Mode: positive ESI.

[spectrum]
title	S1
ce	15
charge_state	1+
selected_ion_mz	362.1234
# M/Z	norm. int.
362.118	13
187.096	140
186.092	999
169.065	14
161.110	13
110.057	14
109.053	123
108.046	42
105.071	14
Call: C18H20NO7+; most likely C18H19NO7 as [M+H]+. No structure assigned. Likely class: Organooxygen compounds. Confidence 0.98. Retention time: 345 s.
Peak formulas, by exact mass: 108.046 = C6H6NO+; 186.092 = C12H12NO+
Structure candidates for C18H19NO7 [M+H]+, most likely first: O=C(O)C1OC(Oc2ccc(Nc3ccccc3)cc2)C(O)C(O)C1O (in silico), p=19%; not listed, p=81%

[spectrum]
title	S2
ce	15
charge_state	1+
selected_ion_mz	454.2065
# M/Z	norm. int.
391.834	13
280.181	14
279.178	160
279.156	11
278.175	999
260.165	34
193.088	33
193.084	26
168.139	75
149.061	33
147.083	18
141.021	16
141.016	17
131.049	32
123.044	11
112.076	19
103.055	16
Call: C22H32NO9+; most likely C22H31NO9 as [M+H]+. No structure assigned. Likely class: Organooxygen compounds. Confidence 0.96. Retention time: 348 s.
Peak formulas, by exact mass: 168.139 = C10H18NO+; 278.175 = C16H24NO3+
Structure candidates for C22H31NO9 [M+H]+, most likely first: O=C(O)C1OC(Oc2cc(CCCCC(=O)N3CCCCC3)ccc2O)C(O)C(O)C1O (in silico), p=8%; O=C(O)C1OC(Oc2ccc(CCCCC(=O)N3CCCCC3)cc2O)C(O)C(O)C1O (in silico), p=8%; not listed, p=84%

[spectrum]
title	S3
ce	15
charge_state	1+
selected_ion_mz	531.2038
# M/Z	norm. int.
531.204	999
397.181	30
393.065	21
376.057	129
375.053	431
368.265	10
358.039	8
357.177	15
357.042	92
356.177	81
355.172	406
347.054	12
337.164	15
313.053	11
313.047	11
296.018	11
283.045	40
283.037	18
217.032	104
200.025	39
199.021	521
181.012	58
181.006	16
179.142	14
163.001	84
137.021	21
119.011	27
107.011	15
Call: C22H36NaO13+; most likely C22H36O13 as [M+Na]+. No structure assigned. Confidence 0.98. Retention time: 365 s.
Peak formulas, by exact mass: 119.011 = C5H4NaO2+; 137.021 = C5H6NaO3+; 163.001 = C6H4NaO4+; 199.021 = C6H8NaO6+; 217.032 = C6H10NaO7+; 355.172 = C16H28NaO7+; 357.042 = C12H14NaO11+; 375.053 = C12H16NaO12+; 397.181 = C18H30NaO8+; 531.204 = precursor

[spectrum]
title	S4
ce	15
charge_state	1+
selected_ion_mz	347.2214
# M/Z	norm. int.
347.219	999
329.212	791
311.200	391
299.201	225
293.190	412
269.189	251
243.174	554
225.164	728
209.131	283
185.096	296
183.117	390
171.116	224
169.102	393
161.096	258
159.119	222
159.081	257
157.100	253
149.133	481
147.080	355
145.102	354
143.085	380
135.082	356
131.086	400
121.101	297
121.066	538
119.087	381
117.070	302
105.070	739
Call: The ion is C21H31O4+. Likely class: Steroids and steroid derivatives. Confidence 1.00. Retention time: 368 s.
Peak formulas, by exact mass: 105.070 = C8H9+; 117.070 = C9H9+; 119.087 = C9H11+; 121.066 = C8H9O+; 121.101 = C9H13+; 131.086 = C10H11+; 135.082 = C9H11O+; 143.085 = C11H11+; 145.102 = C11H13+; 147.080 = C10H11O+; 149.133 = C11H17+; 157.100 = C12H13+; 159.081 = C11H11O+; 161.096 = C11H13O+; 169.102 = C13H13+; 171.116 = C13H15+; 183.117 = C14H15+; 185.096 = C13H13O+; 225.164 = C17H21+; 243.174 = C17H23O+; 269.189 = C19H25O+ loss of C2H6O3; 293.190 = C21H25O+ loss of 3 H2O; 299.201 = C20H27O2+ loss of CH4O2; 311.200 = C21H27O2+ loss of 2 H2O; 329.212 = C21H29O3+ loss of H2O; 347.219 = precursor

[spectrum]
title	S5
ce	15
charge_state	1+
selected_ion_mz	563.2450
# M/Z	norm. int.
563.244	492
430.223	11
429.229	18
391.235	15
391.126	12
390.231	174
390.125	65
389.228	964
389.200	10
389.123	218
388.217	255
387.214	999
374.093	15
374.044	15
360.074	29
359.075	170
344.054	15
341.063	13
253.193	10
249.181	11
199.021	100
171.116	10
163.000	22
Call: C27H40NaO11+; most likely C27H40O11 as [M+Na]+. No structure assigned. Likely class: Steroids and steroid derivatives. Confidence 0.94. Retention time: 368 s.
Peak formulas, by exact mass: 199.021 = C6H8NaO6+; 359.075 = C16H16NaO8+; 387.214 = C21H32NaO5+; 389.123 = C18H22NaO8+; 389.228 = C21H34NaO5+; 563.244 = precursor
Structure candidates for C27H40O11 [M+Na]+, most likely first: Tetrahydroaldosterone-3-glucuronide, CC12CCC(OC3OC(C(=O)O)C(O)C(O)C3O)CC1CCC1C2C2CC3(C(O)O2)C(C(=O)CO)CCC13, p=45%; CC12CCC(O)CC1CCC1C2C(=O)CC2(C)C1CCC2(O)C(=O)COC1OC(C(=O)O)C(O)C(O)C1O, p=10%; not listed, p=45%

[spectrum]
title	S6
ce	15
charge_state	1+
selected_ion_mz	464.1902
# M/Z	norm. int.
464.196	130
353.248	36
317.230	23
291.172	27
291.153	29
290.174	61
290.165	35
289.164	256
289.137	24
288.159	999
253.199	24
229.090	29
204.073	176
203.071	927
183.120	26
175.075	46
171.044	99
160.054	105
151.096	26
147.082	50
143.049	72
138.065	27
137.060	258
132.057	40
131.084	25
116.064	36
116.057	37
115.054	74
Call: C23H30NO9+; most likely C23H29NO9 as [M+H]+. No structure assigned. Likely class: Organooxygen compounds. Confidence 0.93. Retention time: 370 s.
Peak formulas, by exact mass: 115.054 = C9H7+; 137.060 = C8H9O2+; 143.049 = C10H7O+; 147.082 = C10H11O+; 171.044 = C11H7O2+; 175.075 = C11H11O2+; 203.071 = C12H11O3+; 288.159 = C17H22NO3+; 290.174 = C17H24NO3+; 464.196 = precursor
Structure candidates for C23H29NO9 [M+H]+, most likely first: COc1cc(C=CC=CC(=O)N2CCCCC2)ccc1OC1OC(C(=O)O)C(O)C(O)C1O (in silico), p=21%; COc1ccc(C=CC=CC(=O)N2CCCCC2)cc1OC1OC(C(=O)O)C(O)C(O)C1O (in silico), p=3%; not listed, p=76%

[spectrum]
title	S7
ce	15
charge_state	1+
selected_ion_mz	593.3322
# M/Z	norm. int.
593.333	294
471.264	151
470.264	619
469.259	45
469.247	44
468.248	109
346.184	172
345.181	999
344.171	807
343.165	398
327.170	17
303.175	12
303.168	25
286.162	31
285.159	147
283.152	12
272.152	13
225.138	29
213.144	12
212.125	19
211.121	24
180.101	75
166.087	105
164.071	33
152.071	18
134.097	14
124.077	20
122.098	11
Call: C33H45N4O6+; most likely C33H44N4O6 as [M+H]+. No structure assigned. Likely class: Tetrapyrroles and derivatives. Confidence 0.97. Retention time: 373 s.
Peak formulas, by exact mass: 166.087 = C9H12NO2+; 180.101 = C10H14NO2+; 285.159 = C17H21N2O2+; 343.165 = C19H23N2O4+; 345.181 = C19H25N2O4+; 468.248 = C26H34N3O5+; 469.259 = C28H37O6+; 470.264 = C26H36N3O5+; 593.333 = precursor
Structure candidates for C33H44N4O6 [M+H]+, most likely first: Urobilinogen, CCC1=C(C)C(Cc2[nH]c(Cc3[nH]c(CC4NC(=O)C(C)=C4CC)c(C)c3CCC(=O)O)c(CCC(=O)O)c2C)NC1=O, p=49%; CCC1=C(C)C(Cc2[nH]c(Cc3[nH]c(CC4NC(=O)C(CC)=C4C)c(C)c3CCC(=O)O)c(CCC(=O)O)c2C)NC1=O, p=3%; CCC=C(C)C(Cc1[nH]c(C=C2N=C(CC3NC(=O)C(C)=C3CC)C(C)=C2CCC(=O)O)c(CCC(=O)O)c1C)NC=O, p=3%; not listed, p=45%

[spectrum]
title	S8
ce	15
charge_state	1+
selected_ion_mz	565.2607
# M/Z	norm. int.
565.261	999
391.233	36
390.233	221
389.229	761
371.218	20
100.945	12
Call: C27H42NaO11+; most likely C27H42O11 as [M+Na]+. No structure assigned. Likely class: Steroids and steroid derivatives. Confidence 0.99. Retention time: 376 s.
Peak formulas, by exact mass: 389.229 = C21H34NaO5+; 565.261 = precursor
Structure candidates for C27H42O11 [M+Na]+, most likely first: Cortolone-3-glucuronide, CC12CC(OC3OC(C(=O)O)C(O)C(O)C3O)CCC1CCC1C2C(=O)CC2(C)C1CCC2(O)C(O)CO, p=21%; CC12CCC(O)CC1CCC1C2C(O)CC2(C)C1CCC2(O)C(=O)COC1OC(C(=O)O)C(O)C(O)C1O, p=11%; CC12CCC(OC3OC(C(=O)O)C(O)C(O)C3O)CC1CCC1C2C(O)CC2(C)C1CCC2(O)C(=O)CO, p=8%; CC12CC(=O)C(OC3OC(C(=O)O)C(O)C(O)C3O)CC1CCC1C2C(O)CC2(C)C1CCC2(O)CCO, p=5%; not listed, p=55%

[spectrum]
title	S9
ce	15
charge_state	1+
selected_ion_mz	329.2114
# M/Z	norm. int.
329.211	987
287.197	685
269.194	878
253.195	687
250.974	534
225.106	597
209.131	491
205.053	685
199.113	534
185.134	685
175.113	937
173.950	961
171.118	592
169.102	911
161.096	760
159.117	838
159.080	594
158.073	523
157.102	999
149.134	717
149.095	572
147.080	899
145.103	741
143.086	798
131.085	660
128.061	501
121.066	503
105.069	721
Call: The ion is C21H29O3+. Confidence 0.97. Retention time: 380 s.
Peak formulas, by exact mass: 105.069 = C8H9+; 121.066 = C8H9O+; 131.085 = C10H11+; 143.086 = C11H11+; 145.103 = C11H13+; 147.080 = C10H11O+; 149.134 = C11H17+; 157.102 = C12H13+; 159.080 = C11H11O+; 159.117 = C12H15+; 161.096 = C11H13O+; 169.102 = C13H13+; 171.118 = C13H15+; 175.113 = C12H15O+; 185.134 = C14H17+; 199.113 = C14H15O+; 253.195 = C19H25+ loss of C2H4O3; 329.211 = precursor
Structure candidates, most likely first: CC(=O)OC1CCC2(C)C(CCC3=C4C=CC(=O)C4(C)CCC32)C1 as [M+H]+, p=5%; CC(=O)C1(O)CCC2C3C=CC4=CC(=O)CCC4(C)C3CCC21C as [M+H]+, p=4%; CC(=O)C1(O)CCC2C3CC(=O)C4=CC(O)CCC4(C)C3CCC21C as [M+H-H2O]+, p=3%; not listed, p=88%

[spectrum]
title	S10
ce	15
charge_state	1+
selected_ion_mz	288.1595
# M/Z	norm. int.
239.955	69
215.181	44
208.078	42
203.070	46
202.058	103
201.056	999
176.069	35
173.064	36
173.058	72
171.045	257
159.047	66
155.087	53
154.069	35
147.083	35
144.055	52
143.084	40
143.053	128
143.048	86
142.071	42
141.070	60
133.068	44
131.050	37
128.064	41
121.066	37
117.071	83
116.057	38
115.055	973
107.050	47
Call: The ion is C17H22NO3+. Likely class: Benzodioxoles. Confidence 0.99. Retention time: 386 s.
Peak formulas, by exact mass: 107.050 = C7H7O+; 115.055 = C9H7+; 117.071 = C9H9+; 141.070 = C11H9+; 143.048 = C10H7O+; 155.087 = C12H11+; 171.045 = C11H7O2+; 201.056 = C12H9O3+ loss of C5H13N; 203.070 = C12H11O3+ loss of C5H11N; 208.078 = C14H10NO+ loss of C3H12O2

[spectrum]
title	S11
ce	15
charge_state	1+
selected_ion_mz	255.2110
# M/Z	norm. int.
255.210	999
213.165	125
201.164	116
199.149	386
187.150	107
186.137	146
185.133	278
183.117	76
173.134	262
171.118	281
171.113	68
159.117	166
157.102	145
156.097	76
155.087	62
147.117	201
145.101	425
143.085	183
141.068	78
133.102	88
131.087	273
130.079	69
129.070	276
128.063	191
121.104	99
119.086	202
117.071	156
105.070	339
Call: The ion is C19H27+. Confidence 0.97. Retention time: 423 s.
Peak formulas, by exact mass: 105.070 = C8H9+; 117.071 = C9H9+; 119.086 = C9H11+; 129.070 = C10H9+; 131.087 = C10H11+; 133.102 = C10H13+; 143.085 = C11H11+; 145.101 = C11H13+; 147.117 = C11H15+; 155.087 = C12H11+; 157.102 = C12H13+ loss of C7H14; 159.117 = C12H15+ loss of C7H12; 171.118 = C13H15+ loss of C6H12; 173.134 = C13H17+ loss of C6H10; 183.117 = C14H15+ loss of C5H12; 185.133 = C14H17+ loss of C5H10; 199.149 = C15H19+ loss of C4H8; 201.164 = C15H21+ loss of C4H6; 213.165 = C16H21+ loss of C3H6; 255.210 = precursor

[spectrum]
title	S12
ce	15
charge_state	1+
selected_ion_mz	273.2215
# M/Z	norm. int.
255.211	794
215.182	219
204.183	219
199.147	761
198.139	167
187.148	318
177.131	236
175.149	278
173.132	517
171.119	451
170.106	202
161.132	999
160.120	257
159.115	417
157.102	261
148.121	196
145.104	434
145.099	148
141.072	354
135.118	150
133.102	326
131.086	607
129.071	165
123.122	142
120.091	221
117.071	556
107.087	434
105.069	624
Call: The ion is C19H29O+. Confidence 1.00. Retention time: 424 s.
Peak formulas, by exact mass: 105.069 = C8H9+; 107.087 = C8H11+; 117.071 = C9H9+; 129.071 = C10H9+; 131.086 = C10H11+; 133.102 = C10H13+; 135.118 = C10H15+; 157.102 = C12H13+; 161.132 = C12H17+; 173.132 = C13H17+; 175.149 = C13H19+ loss of C6H10O; 187.148 = C14H19+ loss of C5H10O; 199.147 = C15H19+ loss of C4H10O; 215.182 = C16H23+ loss of C3H6O; 255.211 = C19H27+ loss of H2O

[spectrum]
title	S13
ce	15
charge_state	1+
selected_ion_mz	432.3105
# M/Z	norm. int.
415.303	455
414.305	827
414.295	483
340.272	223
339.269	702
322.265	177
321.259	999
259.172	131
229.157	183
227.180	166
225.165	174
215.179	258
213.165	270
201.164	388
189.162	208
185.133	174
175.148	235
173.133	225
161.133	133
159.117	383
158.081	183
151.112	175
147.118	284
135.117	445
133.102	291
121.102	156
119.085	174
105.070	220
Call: glycodeoxycholic acid, CC(CCC(=O)NCC(=O)O)C1CCC2C3CCC4CC(O)CCC4(C)C3CC(O)C12C or a close isomer (C26H43NO5, [M+H-H2O]+). Likely class: Steroids and steroid derivatives. Confidence 0.93. Retention time: 431 s.
Peak formulas, by exact mass: 105.070 = C8H9+; 119.085 = C9H11+; 121.102 = C9H13+; 133.102 = C10H13+; 135.117 = C10H15+; 147.118 = C11H15+; 151.112 = C10H15O+; 158.081 = C7H12NO3+; 159.117 = C12H15+; 161.133 = C12H17+; 173.133 = C13H17+; 175.148 = C13H19+; 185.133 = C14H17+; 201.164 = C15H21+; 213.165 = C16H21+; 215.179 = C16H23+; 225.165 = C17H21+; 227.180 = C17H23+; 229.157 = C16H21O+; 321.259 = C24H33+; 339.269 = C24H35O+ loss of C2H7NO3
Structure candidates, most likely first: glycodeoxycholic acid, CC(CCC(=O)NCC(=O)O)C1CCC2C3CCC4CC(O)CCC4(C)C3CC(O)C12C as [M+H-H2O]+, p=16%; Glycoursodeoxycholic acid, CC(CCC(=O)NCC(=O)O)C1CCC2C3C(O)CC4CC(O)CCC4(C)C3CCC12C as [M+H-H2O]+, p=7%; CC(CCC(=O)NCC(=O)O)C1CCC2C3CC=C4CC(O)CCC4(C)C3CCC12C as [M+H]+, p=5%; not listed, p=72%

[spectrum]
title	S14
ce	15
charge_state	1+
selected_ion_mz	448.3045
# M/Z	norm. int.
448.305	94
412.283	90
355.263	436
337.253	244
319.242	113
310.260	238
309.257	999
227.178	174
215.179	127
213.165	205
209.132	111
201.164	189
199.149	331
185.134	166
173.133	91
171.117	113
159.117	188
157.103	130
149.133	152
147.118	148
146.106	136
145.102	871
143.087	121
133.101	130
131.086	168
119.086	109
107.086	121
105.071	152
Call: The ion is C26H42NO5+. Likely class: Steroids and steroid derivatives. Confidence 1.00. Retention time: 434 s.
Peak formulas, by exact mass: 105.071 = C8H9+; 107.086 = C8H11+; 119.086 = C9H11+; 131.086 = C10H11+; 133.101 = C10H13+; 143.087 = C11H11+; 145.102 = C11H13+; 147.118 = C11H15+; 149.133 = C11H17+; 157.103 = C12H13+; 159.117 = C12H15+; 171.117 = C13H15+; 173.133 = C13H17+; 185.134 = C14H17+; 199.149 = C15H19+; 201.164 = C15H21+; 209.132 = C16H17+; 213.165 = C16H21+; 215.179 = C16H23+; 227.178 = C17H23+; 309.257 = C23H33+; 319.242 = C24H31+; 337.253 = C24H33O+; 355.263 = C24H35O2+ loss of C2H7NO3; 412.283 = C26H38NO3+ loss of 2 H2O; 448.305 = precursor

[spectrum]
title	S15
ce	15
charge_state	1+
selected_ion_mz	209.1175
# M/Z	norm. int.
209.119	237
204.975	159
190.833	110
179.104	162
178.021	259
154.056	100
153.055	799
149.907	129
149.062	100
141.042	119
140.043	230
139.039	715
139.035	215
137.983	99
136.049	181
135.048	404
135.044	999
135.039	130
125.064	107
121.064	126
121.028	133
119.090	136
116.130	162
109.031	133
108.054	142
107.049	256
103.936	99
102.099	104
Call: The ion is C12H17O3+. Confidence 0.93. Retention time: 458 s.
Peak formulas, by exact mass: 107.049 = C7H7O+; 121.028 = C7H5O2+ loss of C5H12O; 121.064 = C8H9O+ loss of C4H8O2; 135.044 = C8H7O2+ loss of C4H10O; 139.039 = C7H7O3+ loss of C5H10; 153.055 = C8H9O3+ loss of C4H8; 209.119 = precursor
Structure candidates for C12H16O3 [M+H]+, most likely first: Primin, CCCCCC1=CC(=O)C=C(OC)C1=O, p=7%; 2-methoxy-5-pentylcyclohexa-2,5-diene-1,4-dione, CCCCCC1=CC(=O)C(OC)=CC1=O, p=4%; not listed, p=89%

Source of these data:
Mass spectrometer: Waters SYNAPT G2-S
